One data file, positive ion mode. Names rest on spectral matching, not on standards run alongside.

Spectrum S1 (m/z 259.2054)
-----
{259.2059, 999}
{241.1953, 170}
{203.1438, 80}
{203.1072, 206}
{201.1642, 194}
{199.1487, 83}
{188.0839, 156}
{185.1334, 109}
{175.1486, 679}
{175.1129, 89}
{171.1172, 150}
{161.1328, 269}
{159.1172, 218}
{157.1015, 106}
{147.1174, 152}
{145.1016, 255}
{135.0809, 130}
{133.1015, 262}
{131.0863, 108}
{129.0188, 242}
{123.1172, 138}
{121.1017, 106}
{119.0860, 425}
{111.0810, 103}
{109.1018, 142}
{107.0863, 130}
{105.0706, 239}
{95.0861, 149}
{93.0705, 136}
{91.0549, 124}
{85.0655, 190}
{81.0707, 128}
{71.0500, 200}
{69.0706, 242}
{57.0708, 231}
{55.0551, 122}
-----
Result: Composition C18H27O+; not identified further. Class: Prenol lipids. Confidence 1.00. It comes off at 3.2 min.
Peaks:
55.0551: C4H7+
57.0708: C4H9+
69.0706: C5H9+
71.0500: C4H7O+
81.0707: C6H9+
85.0655: C5H9O+
91.0549: C7H7+
93.0705: C7H9+
95.0861: C7H11+
105.0706: C8H9+
107.0863: C8H11+
109.1018: C8H13+
111.0810: C7H11O+
119.0860: C9H11+
121.1017: C9H13+
123.1172: C9H15+
131.0863: C10H11+
133.1015: C10H13+
135.0809: C9H11O+
145.1016: C11H13+
147.1174: C11H15+
157.1015: C12H13+
159.1172: C12H15+
161.1328: C12H17+
171.1172: C13H15+
175.1129: C12H15O+
175.1486: C13H19+
185.1334: C14H17+
199.1487: C15H19+
201.1642: C15H21+
203.1438: C14H19O+
241.1953: C18H25+
259.2059: precursor

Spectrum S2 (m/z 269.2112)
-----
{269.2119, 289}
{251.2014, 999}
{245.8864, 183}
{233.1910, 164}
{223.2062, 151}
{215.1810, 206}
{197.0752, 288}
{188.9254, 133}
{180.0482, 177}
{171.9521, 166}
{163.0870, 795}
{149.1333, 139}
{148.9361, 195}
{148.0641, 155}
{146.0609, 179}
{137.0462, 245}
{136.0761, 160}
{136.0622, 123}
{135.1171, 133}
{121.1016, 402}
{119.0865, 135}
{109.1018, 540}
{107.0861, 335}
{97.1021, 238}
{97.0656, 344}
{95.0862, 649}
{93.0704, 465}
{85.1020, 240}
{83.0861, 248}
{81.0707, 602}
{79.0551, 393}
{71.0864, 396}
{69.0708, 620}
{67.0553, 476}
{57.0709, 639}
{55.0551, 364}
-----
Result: Composition C16H29O3+; not identified further. Confidence 0.97. It comes off at 1.4 min.
Peaks:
55.0551: C4H7+
57.0709: C4H9+
67.0553: C5H7+
69.0708: C5H9+
71.0864: C5H11+
79.0551: C6H7+
81.0707: C6H9+
83.0861: C6H11+
85.1020: C6H13+
93.0704: C7H9+
95.0862: C7H11+
97.0656: C6H9O+
97.1021: C7H13+
107.0861: C8H11+
109.1018: C8H13+
119.0865: C9H11+
121.1016: C9H13+
135.1171: C10H15+
149.1333: C11H17+
215.1810: C16H23+
223.2062: C15H27O+
233.1910: C16H25O+
251.2014: C16H27O2+
269.2119: precursor

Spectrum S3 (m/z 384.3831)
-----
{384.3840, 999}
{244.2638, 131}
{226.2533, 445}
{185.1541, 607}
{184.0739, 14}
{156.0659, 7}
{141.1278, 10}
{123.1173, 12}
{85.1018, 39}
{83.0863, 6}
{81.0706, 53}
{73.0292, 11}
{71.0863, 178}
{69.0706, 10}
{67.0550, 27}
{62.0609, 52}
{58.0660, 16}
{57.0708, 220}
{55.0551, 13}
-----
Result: Likely formula C24H49NO2 ([M+H]+, ion C24H50NO2+). Confidence 0.98. It comes off at 3.1 min.
Possible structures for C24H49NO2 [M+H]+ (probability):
CCCCCCCCCCCCCNCCOC(=O)CCCCCCCC (in silico): 0.13
not listed: 0.87
Peaks:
57.0708: C4H9+
62.0609: C2H8NO+
67.0550: C5H7+
71.0863: C5H11+
81.0706: C6H9+
85.1018: C6H13+
185.1541: C11H21O2+
226.2533: C15H32N+
244.2638: C15H34NO+
384.3840: precursor

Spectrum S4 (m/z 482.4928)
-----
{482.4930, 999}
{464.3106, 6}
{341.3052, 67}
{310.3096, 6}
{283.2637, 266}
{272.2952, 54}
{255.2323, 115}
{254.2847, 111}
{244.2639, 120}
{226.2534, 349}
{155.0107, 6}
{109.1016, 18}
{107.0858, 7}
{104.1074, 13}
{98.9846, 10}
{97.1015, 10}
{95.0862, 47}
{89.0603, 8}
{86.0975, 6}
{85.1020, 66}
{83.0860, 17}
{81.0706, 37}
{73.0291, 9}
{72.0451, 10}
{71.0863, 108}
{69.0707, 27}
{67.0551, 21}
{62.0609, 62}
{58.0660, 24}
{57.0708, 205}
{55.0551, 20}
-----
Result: Composition C31H64NO2+; not identified further. Confidence 0.98. It comes off at 3.6 min.
Peaks:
55.0551: C4H7+
57.0708: C4H9+
58.0660: C3H8N+
62.0609: C2H8NO+
67.0551: C5H7+
69.0707: C5H9+
71.0863: C5H11+
81.0706: C6H9+
83.0860: C6H11+
85.1020: C6H13+
95.0862: C7H11+
109.1016: C8H13+
226.2534: C15H32N+
244.2639: C15H34NO+
254.2847: C17H36N+
255.2323: C16H31O2+
272.2952: C17H38NO+
283.2637: C18H35O2+
482.4930: precursor

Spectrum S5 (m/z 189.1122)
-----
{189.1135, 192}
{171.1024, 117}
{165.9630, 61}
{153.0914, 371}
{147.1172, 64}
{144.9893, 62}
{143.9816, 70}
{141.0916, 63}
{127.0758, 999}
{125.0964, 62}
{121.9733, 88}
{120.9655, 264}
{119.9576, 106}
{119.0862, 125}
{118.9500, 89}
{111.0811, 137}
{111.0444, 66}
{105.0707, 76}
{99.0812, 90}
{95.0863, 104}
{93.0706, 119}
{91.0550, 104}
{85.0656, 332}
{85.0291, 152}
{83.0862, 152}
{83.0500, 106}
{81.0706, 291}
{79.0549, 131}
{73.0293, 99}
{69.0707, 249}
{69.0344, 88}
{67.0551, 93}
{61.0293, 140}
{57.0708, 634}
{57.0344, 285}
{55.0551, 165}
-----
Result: Composition C9H17O4+; not identified further. May be an in-source fragment. Confidence 0.99. It comes off at 3.2 min.
Peaks:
55.0551: C4H7+
57.0344: C3H5O+
57.0708: C4H9+
61.0293: C2H5O2+
67.0551: C5H7+
69.0344: C4H5O+
69.0707: C5H9+
73.0293: C3H5O2+
79.0549: C6H7+
81.0706: C6H9+
83.0500: C5H7O+
83.0862: C6H11+
85.0291: C4H5O2+
85.0656: C5H9O+
91.0550: C7H7+
93.0706: C7H9+
95.0863: C7H11+
99.0812: C6H11O+
105.0707: C8H9+
111.0444: C6H7O2+
111.0811: C7H11O+
125.0964: C8H13O+
127.0758: C7H11O2+
141.0916: C8H13O2+
153.0914: C9H13O2+
171.1024: C9H15O3+
189.1135: precursor

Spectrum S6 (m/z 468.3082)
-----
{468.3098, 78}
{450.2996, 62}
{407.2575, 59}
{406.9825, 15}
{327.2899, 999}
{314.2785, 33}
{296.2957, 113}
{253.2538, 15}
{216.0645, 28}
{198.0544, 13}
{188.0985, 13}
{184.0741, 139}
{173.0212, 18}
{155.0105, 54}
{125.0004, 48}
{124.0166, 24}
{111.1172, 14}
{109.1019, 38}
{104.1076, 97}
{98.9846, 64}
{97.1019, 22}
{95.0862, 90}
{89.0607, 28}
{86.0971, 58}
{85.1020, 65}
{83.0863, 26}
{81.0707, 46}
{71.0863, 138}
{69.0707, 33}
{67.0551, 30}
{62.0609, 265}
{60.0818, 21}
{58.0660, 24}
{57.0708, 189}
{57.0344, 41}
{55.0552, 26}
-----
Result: Composition C22H47NO7P+; not identified further. Class: Glycerophospholipids. Confidence 1.00. It comes off at 3.0 min.
Peaks:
57.0344: C3H5O+
57.0708: C4H9+
62.0609: C2H8NO+
71.0863: C5H11+
81.0707: C6H9+
85.1020: C6H13+
86.0971: C5H12N+
95.0862: C7H11+
98.9846: H4O4P+
104.1076: C5H14NO+
125.0004: C2H6O4P+
155.0105: C3H8O5P+
184.0741: C5H15NO4P+
296.2957: C19H38NO+
327.2899: C20H39O3+
407.2575: C20H40O6P+
450.2996: C22H45NO6P+
468.3098: precursor

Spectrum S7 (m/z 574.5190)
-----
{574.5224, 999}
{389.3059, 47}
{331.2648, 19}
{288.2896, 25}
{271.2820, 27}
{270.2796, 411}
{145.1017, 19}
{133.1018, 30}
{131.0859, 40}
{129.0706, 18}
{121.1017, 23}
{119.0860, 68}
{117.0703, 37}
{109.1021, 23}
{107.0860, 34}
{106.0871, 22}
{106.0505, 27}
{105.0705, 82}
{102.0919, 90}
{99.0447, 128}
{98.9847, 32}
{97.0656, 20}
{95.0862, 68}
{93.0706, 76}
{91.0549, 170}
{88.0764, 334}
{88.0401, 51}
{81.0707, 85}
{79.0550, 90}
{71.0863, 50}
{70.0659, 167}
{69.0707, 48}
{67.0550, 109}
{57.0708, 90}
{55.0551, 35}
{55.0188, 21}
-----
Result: Level 4: C37H68NO3+. It comes off at 3.5 min.
Peaks:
55.0188: C3H3O+
55.0551: C4H7+
57.0708: C4H9+
67.0550: C5H7+
69.0707: C5H9+
70.0659: C4H8N+
71.0863: C5H11+
79.0550: C6H7+
81.0707: C6H9+
88.0401: C3H6NO2+
88.0764: C4H10NO+
91.0549: C7H7+
93.0706: C7H9+
95.0862: C7H11+
97.0656: C6H9O+
99.0447: C5H7O2+
102.0919: C5H12NO+
105.0705: C8H9+
106.0505: C3H8NO3+
106.0871: C4H12NO2+
107.0860: C8H11+
109.1021: C8H13+
117.0703: C9H9+
119.0860: C9H11+
121.1017: C9H13+
129.0706: C10H9+
131.0859: C10H11+
133.1018: C10H13+
145.1017: C11H13+
270.2796: C17H36NO+
331.2648: C22H35O2+
389.3059: C25H41O3+
574.5224: precursor

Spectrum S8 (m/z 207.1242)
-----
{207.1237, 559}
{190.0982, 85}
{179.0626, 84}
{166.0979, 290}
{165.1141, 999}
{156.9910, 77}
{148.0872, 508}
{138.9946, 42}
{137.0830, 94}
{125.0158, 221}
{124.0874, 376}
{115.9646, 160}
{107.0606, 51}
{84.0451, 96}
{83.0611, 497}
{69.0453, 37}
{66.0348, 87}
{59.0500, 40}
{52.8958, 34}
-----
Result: [M+NH4]+ of C10H11N3O; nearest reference CC1CC=NN1C(=O)c1cccnc1, or a close isomer. Could also be Azolimine (Cn1c(O)cn(-c2ccccc2)c1=N). Class: Organoheterocyclic compounds > Pyridines and derivatives. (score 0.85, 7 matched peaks). It comes off at 5.5 min.
Peaks:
66.0348: C4H4N+
83.0611: C4H7N2+
84.0451: C4H6NO+
124.0874: C6H10N3+
148.0872: C8H10N3+
165.1141: C8H13N4+
166.0979: C8H12N3O+
207.1237: precursor

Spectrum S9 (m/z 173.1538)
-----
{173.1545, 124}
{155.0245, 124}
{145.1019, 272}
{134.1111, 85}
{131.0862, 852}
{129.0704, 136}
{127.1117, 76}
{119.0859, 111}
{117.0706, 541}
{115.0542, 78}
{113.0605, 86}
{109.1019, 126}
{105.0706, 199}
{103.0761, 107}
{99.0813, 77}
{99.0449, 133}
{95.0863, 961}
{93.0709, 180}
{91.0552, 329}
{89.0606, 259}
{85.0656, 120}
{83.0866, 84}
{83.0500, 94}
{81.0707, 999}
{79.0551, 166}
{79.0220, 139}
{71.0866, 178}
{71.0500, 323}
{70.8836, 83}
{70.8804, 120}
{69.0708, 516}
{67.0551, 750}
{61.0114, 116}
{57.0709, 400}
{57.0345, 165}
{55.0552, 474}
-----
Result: Composition C10H21O2+; not identified further. Confidence 1.00. It comes off at 0.2 min.
Peaks:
55.0552: C4H7+
57.0345: C3H5O+
57.0709: C4H9+
67.0551: C5H7+
69.0708: C5H9+
71.0500: C4H7O+
71.0866: C5H11+
79.0551: C6H7+
81.0707: C6H9+
83.0500: C5H7O+
83.0866: C6H11+
85.0656: C5H9O+
93.0709: C7H9+
95.0863: C7H11+
99.0813: C6H11O+
103.0761: C5H11O2+
109.1019: C8H13+
127.1117: C8H15O+
173.1545: precursor

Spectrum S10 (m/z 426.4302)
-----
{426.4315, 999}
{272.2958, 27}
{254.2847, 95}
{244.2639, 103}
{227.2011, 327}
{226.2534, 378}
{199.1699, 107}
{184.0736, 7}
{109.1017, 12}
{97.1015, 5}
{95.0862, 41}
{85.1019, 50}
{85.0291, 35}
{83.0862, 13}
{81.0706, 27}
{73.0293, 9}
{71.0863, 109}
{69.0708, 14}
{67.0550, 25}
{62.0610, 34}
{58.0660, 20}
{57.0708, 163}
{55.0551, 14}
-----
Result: Composition C27H56NO2+; not identified further. Class: Fatty Acyls. Confidence 0.99. It comes off at 3.3 min.
Peaks:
57.0708: C4H9+
58.0660: C3H8N+
62.0610: C2H8NO+
67.0550: C5H7+
71.0863: C5H11+
81.0706: C6H9+
85.0291: C4H5O2+
85.1019: C6H13+
95.0862: C7H11+
199.1699: C12H23O2+
226.2534: C15H32N+
227.2011: C14H27O2+
244.2639: C15H34NO+
254.2847: C17H36N+
272.2958: C17H38NO+
426.4315: precursor

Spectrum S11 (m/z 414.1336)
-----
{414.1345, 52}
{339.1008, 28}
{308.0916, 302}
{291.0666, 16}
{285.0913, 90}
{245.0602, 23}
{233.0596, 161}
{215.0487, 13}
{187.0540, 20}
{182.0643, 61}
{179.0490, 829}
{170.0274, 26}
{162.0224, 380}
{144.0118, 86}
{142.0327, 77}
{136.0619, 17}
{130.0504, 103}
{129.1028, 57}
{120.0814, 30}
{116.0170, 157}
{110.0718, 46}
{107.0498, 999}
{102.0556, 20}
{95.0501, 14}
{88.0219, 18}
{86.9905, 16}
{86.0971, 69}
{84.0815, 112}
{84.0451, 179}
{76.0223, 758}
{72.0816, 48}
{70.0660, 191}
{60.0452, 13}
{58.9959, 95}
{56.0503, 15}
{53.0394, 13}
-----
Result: Level 2: S-(4-Hydroxybenzyl)glutathione | C17H23N3O7S | [M+H]+ | NC(CCC(=O)NC(CSCc1ccc(O)cc1)C(=O)NCC(=O)O)C(=O)O The isomer C=CC=CC=CC(=O)NC(CCC(=O)NC(CS)C(=O)NCC(=O)O)C(=O)O fits about as well. Class: Organic acids and derivatives > Carboxylic acids and derivatives. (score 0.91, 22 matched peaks). It comes off at 2.1 min.
Peaks:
56.0503: C3H6N+
58.9959: C2H3S+
76.0223: C2H6NS+
84.0451: C4H6NO+
86.9905: C3H3OS+
88.0219: C3H6NS+
95.0501: C6H7O+
107.0498: C7H7O+
116.0170: C4H6NOS+
130.0504: C5H8NO3+
142.0327: C6H8NOS+
144.0118: C5H6NO2S+
162.0224: C5H8NO3S+
170.0274: C7H8NO2S+
179.0490: C5H11N2O3S+
182.0643: C9H12NOS+
187.0540: C7H11N2O2S+
245.0602: C9H13N2O4S+
285.0913: C12H17N2O4S+
291.0666: C10H15N2O6S+
308.0916: C10H18N3O6S+
414.1345: precursor

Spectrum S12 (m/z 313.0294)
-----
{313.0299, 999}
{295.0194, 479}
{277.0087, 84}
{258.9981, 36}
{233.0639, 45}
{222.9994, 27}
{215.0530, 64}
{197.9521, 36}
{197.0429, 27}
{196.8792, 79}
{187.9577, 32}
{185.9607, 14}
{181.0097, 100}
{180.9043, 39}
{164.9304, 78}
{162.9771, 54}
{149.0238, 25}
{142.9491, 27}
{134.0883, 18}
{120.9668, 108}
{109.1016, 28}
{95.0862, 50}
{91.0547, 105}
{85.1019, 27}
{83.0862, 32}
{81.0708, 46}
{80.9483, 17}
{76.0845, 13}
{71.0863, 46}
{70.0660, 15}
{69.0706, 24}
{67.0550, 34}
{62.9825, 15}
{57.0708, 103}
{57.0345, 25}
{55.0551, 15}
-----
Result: Likely formula C7H15O10P ([M+Na]+, ion C7H15NaO10P+). Confidence 0.92. It comes off at 0.4 min.
Possible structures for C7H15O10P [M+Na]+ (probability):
O=P(O)(O)OCC1OC(O)(CO)C(O)C(O)C1O: 0.08
Sedoheptulose 7-phosphate, O=C(CO)C(O)C(O)C(O)C(O)COP(=O)(O)O: 0.07
glycero-manno-heptose 7-phosphate, O=P(O)(O)OCC(O)C1OC(O)C(O)C(O)C1O: 0.03
not listed: 0.82
Peaks:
57.0345: C3H5O+
57.0708: C4H9+
67.0550: C5H7+
69.0706: C5H9+
71.0863: C5H11+
81.0708: C6H9+
83.0862: C6H11+
91.0547: C7H7+
162.9771: C2H5NaO5P+
215.0530: C7H12NaO6+
222.9994: C4H9NaO7P+
233.0639: C7H14NaO7+
295.0194: C7H13NaO9P+
313.0299: precursor

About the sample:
Organism or sample type: Mus musculus
Acquired on: Q Exactive Plus
Study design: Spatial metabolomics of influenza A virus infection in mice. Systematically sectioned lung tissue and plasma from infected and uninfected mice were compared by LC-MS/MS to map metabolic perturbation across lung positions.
Sample: extract: methanol-water then dichloromethane-methanol; treatment: uninfected control; health: healthy; method: C8 reverse phase, positive polarity, ddMS2, Q Exactive Plus; material: lung tissue; latitude and longitude as deposited: 35.19 N, 97.44 W
Data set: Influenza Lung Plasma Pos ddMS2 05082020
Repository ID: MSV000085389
